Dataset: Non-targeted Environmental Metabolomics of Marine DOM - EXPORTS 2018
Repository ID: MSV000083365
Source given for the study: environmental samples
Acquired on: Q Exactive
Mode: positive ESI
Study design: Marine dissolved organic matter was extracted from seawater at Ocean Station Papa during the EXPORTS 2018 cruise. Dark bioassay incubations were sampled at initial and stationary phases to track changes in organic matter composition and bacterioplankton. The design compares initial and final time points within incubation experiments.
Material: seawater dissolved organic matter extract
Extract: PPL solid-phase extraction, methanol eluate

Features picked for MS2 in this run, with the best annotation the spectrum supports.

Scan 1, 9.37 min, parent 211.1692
strong (>30%): 81.070 [C6H9+] 83.086 [C6H11+] 93.070 [C7H9+] 95.086 [C7H11+] 107.086 [C8H11+] 109.101 [C8H13+] 111.081 [C7H11O+] 119.086 133.101 [C10H13+] 147.117 [C11H15+] 151.112 [C10H15O+] 175.148 [C13H19+] 193.158 [C13H21O+]
medium (5-30%): 97.065 [C6H9O+] 97.101 [C7H13+] 109.065 [C7H9O+] 115.075 [C6H11O2+] 123.080 123.117 [C9H15+] 153.053 193.122 211.169 [precursor]
ID: Level 3: related to the [M+H]+ ion of 5-Dodecanolide, CCCCCCCC1CCCC(=O)O1, with +C (+12.0000 Da). That gives C13H22O2 ([M+H]+). The formula is firmer than the structure.

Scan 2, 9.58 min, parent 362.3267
strong (>30%): 362.327 [precursor]
medium (5-30%): 81.070 [C6H9+] 95.086 [C7H11+] 97.065 [C6H9O+] 99.044 [C5H7O2+] 101.060 [C5H9O2+] 102.091 [C5H12NO+] 111.081 [C7H11O+] 113.060 [C6H9O2+] 120.102 [C5H14NO2+] 121.101 [C9H13+] 123.081 139.112 [C9H15O+] 277.217 295.227 309.242 321.145 345.170
weak (<5%): 90.977 93.070 [C7H9+] 107.086 [C8H11+] 115.075 [C6H11O2+]
ID: Ion C20H44NO4+, likely [M]+ of C20H44NO4; structure open.

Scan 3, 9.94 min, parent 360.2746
strong (>30%): 160.097 [C7H14NO3+] 227.201 [C14H27O2+] 360.274 [precursor]
medium (5-30%): 95.085 [C7H11+] 97.065 [C6H9O+] 99.044 [C5H7O2+] 99.081 [C6H11O+] 100.076 [C5H10NO+] 101.060 [C5H9O2+] 107.085 [C8H11+] 109.065 [C7H9O+] 109.101 [C8H13+] 111.081 [C7H11O+] 113.060 [C6H9O2+] 115.075 [C6H11O2+] 116.071 [C5H10NO2+] 121.102 [C9H13+] 123.080 128.071 [C6H10NO2+] 137.096 [C9H13O+] 178.108 [C7H16NO4+] 343.190
ID: Ion C19H38NO5+, likely [M+H]+ of C19H37NO5; structure open.

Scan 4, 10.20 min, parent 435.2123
strong (>30%): 146.982 [C2H5NaO4P+] 321.144 [C12H27NaO6P+]
medium (5-30%): 115.075 [C6H11O2+] 123.042 [C5H8NaO2+] 203.044 [C6H13NaO4P+] 221.056 [C6H15NaO5P+] 435.214 [precursor]
weak (<5%): 81.070 95.086 97.065 99.044 109.101 121.101 123.081 133.101 191.068 193.084 203.105 207.136 367.152 375.252 377.268
ID: Ion C18H37NaO8P+, likely [M+Na]+ of C18H37O8P; structure open.
Structure candidates for C18H37O8P [M+Na]+, most likely first: bis(2-butoxyethyl) 2-(4-oxobutoxy)ethyl phosphate, CCCCOCCOP(=O)(OCCOCCCC)OCCOCCCC=O (17%); something else (83%)

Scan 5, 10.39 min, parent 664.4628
strong (>30%): 89.060 [C4H9O2+] 133.086 [C6H13O3+] 233.190 [C16H25O+] 277.217 [C18H29O2+]
medium (5-30%): 87.044 [C4H7O2+] 93.070 [C7H9+] 97.065 [C6H9O+] 113.060 [C6H9O2+] 121.065 [C8H9O+] 123.042 123.080 131.070 [C6H11O3+] 147.080 [C10H11O+] 149.096 [C10H13O+] 165.091 [C10H13O2+] 177.112 [C8H17O4+] 235.133 [C14H19O3+] 321.244 [C20H33O3+] 384.142 496.272 535.312 [C26H47O11+] 647.436 [C34H63O11+]
ID: Ion C34H66NO11+, likely [M+NH4]+ of C34H62O11; structure open.
Structure candidates for C34H62O11 [M+NH4]+, most likely first: Oxtoxynol-10, CC(C)(C)CC(C)(C)c1ccc(OCCOCCOCCOCCOCCOCCOCCOCCOCCOCCO)cc1 (48%); CCCCCCCCc1ccc(OCCOCCOCCOCCOCCOCCOCCOCCOCCOCCO)cc1 (10%); something else (42%)

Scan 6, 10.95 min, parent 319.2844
strong (>30%): 89.060
medium (5-30%): 85.101 [C6H13+] 95.086 [C7H11+] 97.065 [C6H9O+] 98.069 99.044 [C5H7O2+] 101.060 [C5H9O2+] 102.063 107.070 [C4H11O3+] 109.065 [C7H9O+] 109.101 [C8H13+] 113.060 [C6H9O2+] 123.081 133.086 151.097 [C6H15O4+] 170.089
weak (<5%): 100.047 110.105 115.076 [C6H11O2+] 121.101 [C9H13+] 156.110 166.095
ID: Ion C18H39O4+, likely [M+H]+ of C18H38O4; structure open. Likely class: Organooxygen compounds.
Structure candidates for C18H38O4 [M+H]+, most likely first: Triethylene Glycol Monododecyl Ether, CCCCCCCCCCCCOCCOCCOCCO (30%); something else (70%)

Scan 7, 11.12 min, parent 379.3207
strong (>30%): 109.101 [C8H13+] 379.321 [precursor]
medium (5-30%): 81.070 [C6H9+] 83.086 [C6H11+] 95.086 [C7H11+] 97.065 [C6H9O+] 97.101 [C7H13+] 107.086 [C8H11+] 109.065 [C7H9O+] 119.085 [C9H11+] 121.101 [C9H13+] 123.042 123.080 123.117 [C9H15+] 135.117 [C10H15+] 137.096 [C9H13O+] 137.133 [C10H17+] 149.133 [C11H17+] 151.148 [C11H19+] 193.083 321.131 361.310 [C24H41O2+]
ID: Ion formula probably C24H43O3+.

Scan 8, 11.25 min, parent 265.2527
strong (>30%): 95.086 [C7H11+] 109.101 [C8H13+] 121.101 [C9H13+] 123.081 207.099 207.136 265.252 [precursor]
medium (5-30%): 81.070 [C6H9+] 83.086 [C6H11+] 93.070 [C7H9+] 97.065 [C6H9O+] 97.101 [C7H13+] 111.044 111.080 [C7H11O+] 125.096 [C8H13O+] 135.117 [C10H15+] 139.112 [C9H15O+] 149.133 [C11H17+] 153.127 [C10H17O+] 191.068 205.084 247.242 [C18H31+]
ID: Composition C18H33O+; not identified further.

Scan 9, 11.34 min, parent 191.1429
strong (>30%): 107.086 [C8H11+] 131.086 [C10H11+] 173.133 [C13H17+] 191.143 [precursor]
medium (5-30%): 79.054 [C6H7+] 81.070 [C6H9+] 91.054 [C7H7+] 93.070 [C7H9+] 95.086 [C7H11+] 97.065 [C6H9O+] 105.070 [C8H9+] 117.070 [C9H9+] 119.086 [C9H11+] 132.987 133.101 [C10H13+] 145.101 [C11H13+] 147.117 [C11H15+] 163.148 [C12H19+]
weak (<5%): 109.065 [C7H9O+] 111.080 121.101 [C9H13+] 149.096
ID: Composition C13H19O+; not identified further.
